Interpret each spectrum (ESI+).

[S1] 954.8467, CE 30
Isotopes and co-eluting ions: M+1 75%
(203.1790,229) C15H23+
(147.1165,191) C11H15+
(135.1169,189) C10H15+
(133.1010,338) C10H13+
(131.0852,184) C10H11+
(123.1169,402) C9H15+
(121.1013,263) C9H13+
(119.0856,375) C9H11+
(111.1170,289) C8H15+
(109.1013,705) C8H13+
(107.0857,225) C8H11+
(105.0701,258) C8H9+
(97.1014,606) C7H13+
(95.0858,945) C7H11+
(93.0702,283) C7H9+
(91.0545,179) C7H7+
(85.1016,427) C6H13+
(83.0859,605) C6H11+
(81.0704,999) C6H9+
(71.0860,590) C5H11+
(69.0704,426) C5H9+
(67.0548,411) C5H7+
-> Likely formula C61H108O6 ([M+NH4]+, ion C61H112NO6+). Class: Glycerolipids. Estimated probability 0.92. RT 21.0 min.

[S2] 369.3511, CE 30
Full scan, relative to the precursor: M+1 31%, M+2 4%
(369.3506,999) C27H45+ (precursor)
(259.2421,145) C19H31+ loss of C8H14
(243.2099,135)
(233.2255,142)
(215.1791,197) C16H23+ loss of C11H22
(203.1794,136) C15H23+ loss of C12H22
(189.1631,148) C14H21+ loss of C13H24
(175.1478,285) C13H19+ loss of C14H26
(161.1321,606) C12H17+
(149.1322,292) C11H17+
(147.1165,827) C11H15+
(135.1166,503) C10H15+
(133.1010,200) C10H13+
(123.1167,232) C9H15+
(121.1012,191) C9H13+
(109.1013,446) C8H13+
(107.0856,152) C8H11+
(97.1014,192) C7H13+
(95.0858,449) C7H11+
(83.0859,260) C6H11+
(81.0703,382) C6H9+
(57.0705,147) C4H9+
-> Ion formula C27H45+; adduct and structure open. Class: Steroids and steroid derivatives. Estimated probability 1.00. RT 21.0 min.

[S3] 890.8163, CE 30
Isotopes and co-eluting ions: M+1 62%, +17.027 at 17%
(617.5481,159)
(603.5340,196) C39H71O4+
(593.5496,272) C38H73O4+
(591.5334,261) C38H71O4+
(575.5019,111)
(265.2518,134)
(151.1476,115) C11H19+
(137.1321,131) C10H17+
(135.1166,238) C10H15+
(123.1167,404) C9H15+
(121.1012,292) C9H13+
(111.1169,280) C8H15+
(109.1013,608) C8H13+
(107.0856,107) C8H11+
(97.1014,557) C7H13+
(95.0858,999) C7H11+
(85.1016,369) C6H13+
(83.0859,602) C6H11+
(81.0703,711) C6H9+
(71.0860,598) C5H11+
(69.0704,380) C5H9+
(67.0548,381) C5H7+
-> Level 3: TG 53:2 | C56H104O6 | [M+NH4]+. RT 21.1 min.

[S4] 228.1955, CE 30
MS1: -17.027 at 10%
(228.1944,99) C13H26NO2+ (precursor)
(193.1583,232) C13H21O+ loss of H2O + NH3
(175.1479,999) C13H19+ loss of 2 H2O + NH3
(151.1479,146) C11H19+ loss of C2H7NO2
(147.1167,176) C11H15+ loss of C2H11NO2
(146.0381,183)
(137.0958,101)
(133.1011,350) C10H13+ loss of C3H13NO2
(123.1170,112) C9H15+ loss of C4H11NO2
(119.0854,221) C9H11+ loss of C4H15NO2
(111.0804,177) C7H11O+ loss of C6H15NO
(109.1013,761) C8H13+ loss of C5H13NO2
(107.0855,115) C8H11+ loss of C5H15NO2
(97.1014,393) C7H13+ loss of C6H13NO2
(97.0650,98) C6H9O+ loss of C7H17NO
(95.0858,989) C7H11+ loss of C6H15NO2
(93.0701,146) C7H9+ loss of C6H17NO2
(83.0859,702) C6H11+ loss of C7H15NO2
(81.0702,346) C6H9+ loss of C7H17NO2
(69.0704,179) C5H9+ loss of C8H17NO2
(67.0547,248) C5H7+ loss of C8H19NO2
(55.0549,118) C4H7+ loss of C9H19NO2
-> Ion formula C13H26NO2+; adduct and structure open. Class: Fatty Acyls. Estimated probability 1.00. RT 21.0 min.

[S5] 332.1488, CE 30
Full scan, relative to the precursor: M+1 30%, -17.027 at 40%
(212.0037,380)
(160.0886,51)
(149.0595,999) C9H9O2+ loss of C9H13NO3
(91.0544,60) C7H7+
-> Ion formula C18H22NO5+; adduct and structure open. Estimated probability 0.94. RT 21.0 min.

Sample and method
Acquired on: Thermo Q Exactive HF-X Orbitrap
Study design: Lipidomics of plasma lipoprotein fractions separated by size exclusion chromatography from transgenic mice carrying human PNPLA3 I148M or wild-type PNPLA3. The aim is to compare triglyceride abundance across VLDL fractions to assess VLDL secretion differences.
Run details: method: reversed phase C30, polarity switching; run type: pooled QC; sample source: Plasma VLDL Fraction; material: Blood (plasma); sec fraction: QC Pool
Project: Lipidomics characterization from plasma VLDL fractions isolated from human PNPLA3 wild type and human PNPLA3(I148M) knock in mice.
